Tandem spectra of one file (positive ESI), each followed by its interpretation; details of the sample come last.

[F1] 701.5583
701.557[3] (C39H78N2O6P+ precursor);
185.077[6];
184.074[100] (C5H15NO4P+);
125.001[25];
104.109[4];
98.984[2];
86.098[30] (C5H12N+)
Which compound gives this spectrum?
Fragments are those of a sphingomyelin. Mass fits SM 34:2;O2, C39H77N2O6P, as [M+H]+. Only the total of carbons and double bonds is known. tR 277 s.

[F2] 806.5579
185.078[6];
184.075[100];
125.001[17];
104.108[2];
86.098[25] (C5H12N+)
What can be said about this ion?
The ion is C42H81NO11P+. (p = 0.96). tR 294 s.

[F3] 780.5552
185.078[4];
184.075[100];
125.002[17];
86.098[24] (C5H12N+)
Annotation?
Lipid: PC 36:5 (C44H78NO8P, [M+H]+). tR 315 s.

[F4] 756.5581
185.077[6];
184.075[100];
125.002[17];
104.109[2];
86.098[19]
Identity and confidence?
[M+H]+ of PC 34:3, C42H78NO8P (rule-based lipid annotation). tR 323 s.

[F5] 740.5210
740.516[14];
601.515[15];
600.507[28];
599.505[100] (C39H67O4+ (loss of C2H8NO4P));
313.274[46] (C19H37O3+);
282.281[15] (C18H36NO+);
184.075[67];
131.086[14] (C10H11+);
125.000[20];
119.086[20] (C9H11+);
117.071[16] (C9H9+);
109.103[14] (C8H13+);
105.072[28];
95.086[29] (C7H11+);
93.071[29] (C7H9+);
91.056[34] (C7H7+);
86.098[20] (C5H12N+);
81.072[25]
Annotation?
The ion is C41H75NO8P+. Class: Glycerophospholipids. (p = 0.99). tR 335 s.

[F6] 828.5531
185.077[4];
184.075[100];
125.001[17];
86.098[23] (C5H12N+)
Best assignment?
phosphatidylcholine; PC 40:9; C48H78NO8P; [M+H]+. Sum composition; the individual chains are not resolved. tR 336 s.

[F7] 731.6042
185.078[5];
184.075[100];
125.002[23];
86.098[18] (C5H12N+)
Annotation?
Level 3: SM 36:1;O2 | C41H83N2O6P | [M+H]+. tR 339 s.

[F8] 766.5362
626.520[10];
625.519[29];
624.508[11];
623.502[26];
184.075[100] (C5H15NO4P+);
131.087[12] (C10H11+);
125.001[22];
119.086[11] (C9H11+);
117.071[9] (C9H9+);
109.103[8];
105.071[10] (C8H9+);
95.087[23] (C7H11+);
93.071[14] (C7H9+);
91.056[25] (C7H7+);
86.098[20] (C5H12N+);
83.088[11];
81.072[25] (C6H9+);
79.056[22]
Best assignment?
The ion is C43H77NO8P+. Class: Glycerophospholipids. (p = 0.98). tR 340 s.

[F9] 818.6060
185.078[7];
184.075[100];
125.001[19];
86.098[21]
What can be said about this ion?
[M+H]+ of PC O-40:7, C48H84NO7P (rule-based lipid annotation). tR 347 s.

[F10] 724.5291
364.265[22];
362.275[18];
361.275[64] (C23H37O3+);
279.269[18] (C19H35O+);
266.286[29] (C18H36N+);
184.074[100] (C5H15NO4P+);
133.103[19] (C10H13+);
125.001[21];
121.103[13] (C9H13+);
119.086[26] (C9H11+);
107.087[15] (C8H11+);
105.071[24] (C8H9+);
95.086[28] (C7H11+);
93.072[41];
91.056[25];
86.099[24];
81.072[27];
79.056[36] (C6H7+)
Annotation?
The ion is C41H75NO7P+. Class: Glycerophospholipids. (p = 1.00). tR 348 s.

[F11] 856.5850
856.585[6] (C50H83NO8P+ precursor);
798.514[3];
797.513[8] (C47H74O8P+ (loss of C3H9N));
674.522[5];
673.518[8];
651.539[2];
185.081[5];
184.075[100];
146.983[15];
131.085[3];
125.001[14];
109.103[3];
105.071[3];
93.072[4] (C7H9+);
91.055[2];
86.098[37] (C5H12N+);
81.073[3];
79.056[4]
What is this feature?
Lipid PC 42:9 (C50H82NO8P, [M+H]+); chains and positions are not fixed. (p = 0.94). tR 351 s.

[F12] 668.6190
668.624[18] (C41H82NO5+ precursor);
312.298[18];
311.295[88] (C20H39O2+);
284.267[18];
283.265[100] (C18H35O2+);
109.101[3];
97.105[2];
95.088[7];
86.098[2];
85.102[8] (C6H13+);
83.088[2]
Best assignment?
Ion formula probably C41H82NO5+. tR 352 s.

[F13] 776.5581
387.290[4];
386.274[4];
385.275[23];
294.319[5] (C20H40N+);
292.305[3];
184.075[100];
133.102[3];
131.087[3];
125.001[22];
119.087[7] (C9H11+);
117.072[3];
105.072[8] (C8H9+);
95.087[8] (C7H11+);
93.071[8] (C7H9+);
91.056[13] (C7H7+);
86.099[28];
81.073[11];
79.056[10]
Best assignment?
The ion is C45H79NO7P+. (p = 0.98). tR 368 s.

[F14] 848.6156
848.616[3] (C49H87NO8P+ precursor);
185.077[7];
184.075[100];
125.001[16];
86.098[19] (C5H12N+)
Which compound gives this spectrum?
The ion is C49H87NO8P+. Class: Glycerophospholipids. (p = 0.99). tR 371 s.

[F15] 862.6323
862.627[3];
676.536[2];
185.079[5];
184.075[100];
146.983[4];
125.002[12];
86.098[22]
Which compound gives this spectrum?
C50H89NO8P+; most likely C50H88NO8P as [M+H]+. No structure assigned. (p = 0.93). tR 380 s.

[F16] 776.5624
774.880[16];
774.581[3];
387.291[4];
385.276[15];
185.078[6];
184.075[100];
146.983[3];
131.086[4] (C10H11+);
125.001[19];
119.087[3];
107.088[3];
105.071[5] (C8H9+);
95.088[9];
93.071[6] (C7H9+);
91.057[7];
86.098[26];
81.071[8] (C6H9+);
79.056[8] (C6H7+)
What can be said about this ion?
Ion formula probably C45H79NO7P+. tR 410 s.

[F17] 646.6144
628.600[11] (C42H78NO2+ (loss of H2O));
311.301[8];
280.268[11];
265.273[25];
264.271[100] (C18H34N+);
263.259[18];
262.255[100] (C18H32N+);
252.272[16];
250.253[12] (C17H32N+);
184.076[24];
109.104[13];
96.082[10] (C6H10N+);
95.084[16];
93.071[15] (C7H9+);
86.097[10];
82.067[30] (C5H8N+);
81.071[11] (C6H9+);
79.056[13] (C6H7+)
Which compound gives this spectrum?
ceramide; Cer 42:3;O2; C42H79NO3; [M+H]+. tR 413 s.

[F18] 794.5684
654.554[10];
653.555[22] (C43H73O4+ (loss of C2H8NO4P));
652.537[9];
651.535[18];
310.312[8] (C20H40NO+);
185.079[8];
184.075[100];
131.089[6];
125.002[18];
119.087[6] (C9H11+);
109.102[6] (C8H13+);
105.071[8] (C8H9+);
95.087[10] (C7H11+);
93.071[12] (C7H9+);
91.056[16] (C7H7+);
86.098[18];
81.072[10] (C6H9+);
79.056[11] (C6H7+)
Which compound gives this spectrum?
The ion is C45H81NO8P+. Class: Glycerophospholipids. (p = 0.99). tR 419 s.

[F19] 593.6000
593.594[6] (C38H77N2O2+ precursor);
327.339[7] (C20H43N2O+);
311.314[22];
310.312[100] (C20H40NO+);
309.329[10] (C20H41N2+);
282.278[4] (C18H36NO+);
265.273[7];
264.271[21] (C18H34N+);
254.287[3];
252.268[3];
250.255[2];
184.075[6];
96.084[3];
86.099[2];
85.103[3];
83.089[2];
82.066[5] (C5H8N+);
81.071[3]
Identity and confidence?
C38H77N2O2+; most likely C38H76N2O2 as [M+H]+. No structure assigned. (p = 0.92). tR 427 s.
Candidates for C38H76N2O2 [M+H]+, with the chance of each: CCCCCCCCCCCCCCCCCC(=O)NCCNC(=O)CCCCCCCCCCCCCCCCC, p=0.43; N-(2-aminoethyl)-N-octadecanoyloctadecanamide, CCCCCCCCCCCCCCCCCC(=O)N(CCN)C(=O)CCCCCCCCCCCCCCCCC, p=0.12; none of these, p=0.45

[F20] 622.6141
605.607[3];
283.285[4];
282.281[10] (C18H36NO+);
266.277[3];
265.274[26];
264.270[100] (C18H34N+);
262.255[4] (C18H32N+);
253.272[3];
252.269[10] (C17H34N+);
184.076[4];
107.088[3];
96.082[5] (C6H10N+);
95.087[4] (C7H11+);
93.071[5] (C7H9+);
83.087[3];
82.066[16] (C5H8N+);
81.072[5];
79.056[3]
Best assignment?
Level 3: Cer 18:1;O2/22:0 | C40H79NO3 | [M+H]+. tR 431 s.

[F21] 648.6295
630.619[6] (C42H80NO2+ (loss of H2O));
283.283[4];
282.281[11] (C18H36NO+);
266.279[3];
265.273[14];
264.270[100] (C18H34N+);
263.259[10];
262.255[31] (C18H32N+);
252.269[6] (C17H34N+);
184.074[4];
109.102[3];
96.082[13] (C6H10N+);
95.088[9];
93.071[6] (C7H9+);
83.086[4];
82.067[36] (C5H8N+);
81.071[10] (C6H9+);
79.055[6] (C6H7+)
What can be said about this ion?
ceramide; Cer 42:2;O2; C42H81NO3; [M+H]+. tR 434 s.

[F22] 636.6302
520.581[6] (C36H74N+ (loss of C5H8O3));
311.304[8];
310.319[10];
283.285[6];
282.283[17] (C18H36NO+);
265.270[18];
264.270[100] (C18H34N+);
263.259[6];
262.253[13] (C18H32N+);
252.269[9] (C17H34N+);
250.253[6] (C17H32N+);
184.075[6];
96.083[5];
88.077[7] (C4H10NO+);
83.088[6];
82.067[17];
81.072[12] (C6H9+);
79.056[9] (C6H7+)
Best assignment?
Head-group and chain ions give ceramide: Cer 18:1;O2/23:0, C41H81NO3, [M+H]+. tR 445 s.

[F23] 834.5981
185.077[6];
184.075[100];
125.002[18];
86.098[23] (C5H12N+)
Which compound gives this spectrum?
[M+H]+ of PC 40:6, C48H84NO8P (rule-based lipid annotation). Only the total of carbons and double bonds is known. tR 448 s.

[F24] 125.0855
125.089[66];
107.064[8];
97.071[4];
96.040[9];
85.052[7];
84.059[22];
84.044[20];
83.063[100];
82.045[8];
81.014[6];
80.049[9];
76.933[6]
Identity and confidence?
Unknown. tR 461 s.

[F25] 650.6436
632.630[4];
369.404[2];
283.287[3];
282.316[5] (C19H40N+);
282.282[9] (C18H36NO+);
266.274[3];
265.273[19];
264.270[100] (C18H34N+);
263.256[3];
262.255[7] (C18H32N+);
252.270[10] (C17H34N+);
184.075[4];
110.101[3];
96.084[2];
93.071[3];
82.066[14] (C5H8N+);
81.060[5];
79.056[3]
Best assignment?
ceramide; Cer 18:1;O2/24:0; C42H83NO3; [M+H]+. tR 461 s.

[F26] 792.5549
653.547[4];
652.542[4];
651.534[6] (C41H72NaO4+ (loss of C2H8NO4P));
185.078[6];
184.075[100];
125.002[16];
105.071[3];
91.057[5];
86.099[23];
81.072[2];
79.056[4] (C6H7+)
Which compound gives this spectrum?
The ion is C43H80NNaO8P+. Another ion of the same compound would help confirm this. (p = 0.91). tR 497 s.

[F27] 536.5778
536.578[100] (C36H74NO+ precursor);
534.560[6];
340.366[2];
285.301[10];
284.296[31] (C18H38NO+);
283.282[3];
282.280[12] (C18H36NO+);
281.294[3];
254.254[2];
130.124[2] (C7H16NO+);
116.112[2];
102.094[8];
97.100[2] (C7H13+);
88.077[21] (C4H10NO+);
86.062[2];
83.087[2] (C6H11+);
83.051[2] (C5H7O+);
81.070[2] (C6H9+)
Which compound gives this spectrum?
C36H74NO+; most likely C36H73NO as [M+H]+. No structure assigned. Class: Fatty Acyls. (p = 0.95). tR 503 s.
Candidates for C36H73NO [M+H]+, with the chance of each: N-octadecyloctadecanamide, CCCCCCCCCCCCCCCCCCNC(=O)CCCCCCCCCCCCCCCCC, p=0.51; CCCCCCCCCCCCCCCCCCNC(=O)CCCCCCCCCCCCCCC(C)C (in silico), p=0.03; none of these, p=0.46

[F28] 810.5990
185.079[5];
184.075[100];
146.985[2];
143.012[2];
125.001[17];
86.098[22] (C5H12N+)
Which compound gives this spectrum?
C46H85NO8P+; most likely C46H84NO8P as [M+H]+. No structure assigned. Class: Glycerophospholipids. (p = 0.94). tR 516 s.

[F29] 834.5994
185.078[6];
184.075[100];
146.984[3];
125.001[15];
86.098[23] (C5H12N+)
Best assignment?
Lipid PC 40:6 (C48H84NO8P, [M+H]+); chains and positions are not fixed. (p = 0.97). tR 525 s.

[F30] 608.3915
608.391[7] (C30H59NO9P+ precursor);
342.129[2];
185.079[7];
184.076[100] (C12H10NO+);
143.009[2];
125.001[30];
98.986[5] (H4O4P+);
87.101[3];
86.098[32] (C5H12N+)
Annotation?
C30H59NO9P+; most likely C30H58NO9P as [M+H]+. No structure assigned. (p = 0.93). tR 528 s.

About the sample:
Organism or sample type: Mus musculus
Instrument: maXis
Preparation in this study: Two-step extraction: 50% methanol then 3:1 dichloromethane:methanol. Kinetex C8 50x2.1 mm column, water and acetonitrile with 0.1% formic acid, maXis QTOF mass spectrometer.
Health: acute Trypanosoma cruzi infection (Chagas disease)
Material: heart tissue
Project: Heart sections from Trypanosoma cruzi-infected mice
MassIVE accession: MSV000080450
